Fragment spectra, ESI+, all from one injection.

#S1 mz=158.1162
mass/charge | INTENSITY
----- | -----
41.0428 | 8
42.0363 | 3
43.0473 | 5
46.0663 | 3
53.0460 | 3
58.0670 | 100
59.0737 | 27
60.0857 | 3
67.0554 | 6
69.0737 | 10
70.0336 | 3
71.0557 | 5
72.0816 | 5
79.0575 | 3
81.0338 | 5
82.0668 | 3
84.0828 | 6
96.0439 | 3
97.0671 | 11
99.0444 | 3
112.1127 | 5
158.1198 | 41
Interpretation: Ion formula C8H16NO2+; adduct and structure open. Estimated probability 0.97. Eluted at 5.4 min.
Assigned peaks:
- 158.1198: C8H16NO2+ precursor
- 112.1127: C7H14N+ (CH2O2 lost)
- 97.0671: C6H9O+ (C2H7NO lost)
- 84.0828: C5H10N+ (C3H6O2 lost)
- 81.0338: C5H5O+ (C3H11NO lost)
- 72.0816: C4H10N+ (C4H6O2 lost)
- 67.0554: C5H7+ (C3H9NO2 lost)
- 58.0670: C3H8N+ (C5H8O2 lost)

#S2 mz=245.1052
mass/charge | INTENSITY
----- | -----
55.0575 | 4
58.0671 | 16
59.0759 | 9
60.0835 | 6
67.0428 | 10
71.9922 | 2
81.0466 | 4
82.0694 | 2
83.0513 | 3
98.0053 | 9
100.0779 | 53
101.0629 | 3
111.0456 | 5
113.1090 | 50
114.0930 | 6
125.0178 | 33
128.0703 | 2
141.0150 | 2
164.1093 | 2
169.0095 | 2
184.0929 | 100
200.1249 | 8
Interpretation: Ion formula C9H17N4O2S+; adduct and structure open. Estimated probability 0.95. Eluted at 5.2 min.
Assigned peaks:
- 184.0929: C8H14N3S+ (CH3NO2 lost)
- 125.0178: C5H5N2S+ (C4H12N2O2 lost)
- 114.0930: C6H12NO+ (C3H5N3OS lost)
- 113.1090: C6H13N2+ (C3H4N2O2S lost)
- 111.0456: C6H7O2+ (C3H10N4S lost)
- 100.0779: C5H10NO+ (C4H7N3OS lost)
- 98.0053: C4H4NS+ (C5H13N3O2 lost)
- 81.0466: C4H5N2+ (C5H12N2O2S lost)
- 58.0671: C3H8N+ (C6H9N3O2S lost)

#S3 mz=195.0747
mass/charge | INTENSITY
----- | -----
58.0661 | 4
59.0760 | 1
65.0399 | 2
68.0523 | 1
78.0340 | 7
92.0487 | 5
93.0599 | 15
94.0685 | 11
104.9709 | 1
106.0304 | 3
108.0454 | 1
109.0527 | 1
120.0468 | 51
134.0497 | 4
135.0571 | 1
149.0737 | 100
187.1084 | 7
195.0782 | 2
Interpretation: Likely formula C9H10N2O3 ([M+H]+, ion C9H11N2O3+). Class: Carboxylic acids and derivatives. Estimated probability 0.91. Eluted at 5.6 min.
Ranked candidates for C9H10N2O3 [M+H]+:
- 2-[(6-methylpyridine-3-carbonyl)amino]acetic acid, Cc1ccc(C(=O)NCC(=O)O)cn1 (in silico) 7%
- 2-[(2-methylpyridine-3-carbonyl)amino]acetic acid, Cc1ncccc1C(=O)NCC(=O)O (in silico) 3%
- something else 90%
Assigned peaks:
- 195.0782: C9H11N2O3+ precursor
- 149.0737: C8H9N2O+ (CH2O2 lost)
- 120.0468: C7H6NO+ (C2H5NO2 lost)
- 92.0487: C6H6N+ (C3H5NO3 lost)
- 78.0340: C5H4N+ (C4H7NO3 lost)
- 58.0661: C3H8N+ (C6H3NO3 lost)

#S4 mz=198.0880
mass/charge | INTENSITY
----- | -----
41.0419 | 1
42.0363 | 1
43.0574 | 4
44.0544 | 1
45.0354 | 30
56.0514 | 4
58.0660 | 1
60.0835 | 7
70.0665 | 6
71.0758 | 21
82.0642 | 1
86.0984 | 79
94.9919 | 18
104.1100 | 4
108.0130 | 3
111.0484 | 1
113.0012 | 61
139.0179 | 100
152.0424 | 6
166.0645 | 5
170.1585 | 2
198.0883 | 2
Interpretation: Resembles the [M+H]+ spectrum of Phosphocholine (C[N+](C)(C)CCOP(=O)([O-])O, m/z 184.0733); the precursor differs by +CH2. So [M+H]+ of C6H16NO4P. Most simply one more CH2 (methylated form or homolog), position undetermined. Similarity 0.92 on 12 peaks. Eluted at 5.4 min.
Assigned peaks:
- 198.0883: C6H17NO4P+ precursor
- 166.0645: C5H13NO3P+ (CH4O lost)
- 139.0179: C3H8O4P+ (C3H9N lost)
- 113.0012: CH6O4P+ (C5H11N lost)
- 86.0984: C5H12N+ (CH5O4P lost)
- 70.0665: C4H8N+ (C2H9O4P lost)
- 58.0660: C3H8N+ (C3H9O4P lost)
- 56.0514: C3H6N+ (C3H11O4P lost)
- 45.0354: C2H5O+ (C4H12NO3P lost)

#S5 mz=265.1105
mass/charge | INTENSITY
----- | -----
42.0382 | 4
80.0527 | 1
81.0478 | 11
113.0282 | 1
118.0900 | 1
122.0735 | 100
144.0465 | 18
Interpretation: Ion formula probably C12H17N4OS+. Estimated probability 0.80. Eluted at 5.5 min.
Assigned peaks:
- 144.0465: C9H6NO+ (C3H11N3S lost)

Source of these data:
Organism or sample type: Haliotis discus hannai
Mass spectrometer: ABI Sciex 5600 TripleTOF
Study design: Juvenile Pacific abalone were acclimated at 10 °C or 30 °C for 62 days, then exposed to acute 31 °C heat stress. Hepatopancreas metabolomes were compared before and after heat exposure to study metabolic adaptation to heat.
Treatment: 31 °C acute heat for 3 hours
Material: hepatopancreas
Acclimation: 30 °C for 62 days
Method: positive ion mode, HILIC
Run details: heat exposure: group H exposure to 31°C for 3hours
Dataset: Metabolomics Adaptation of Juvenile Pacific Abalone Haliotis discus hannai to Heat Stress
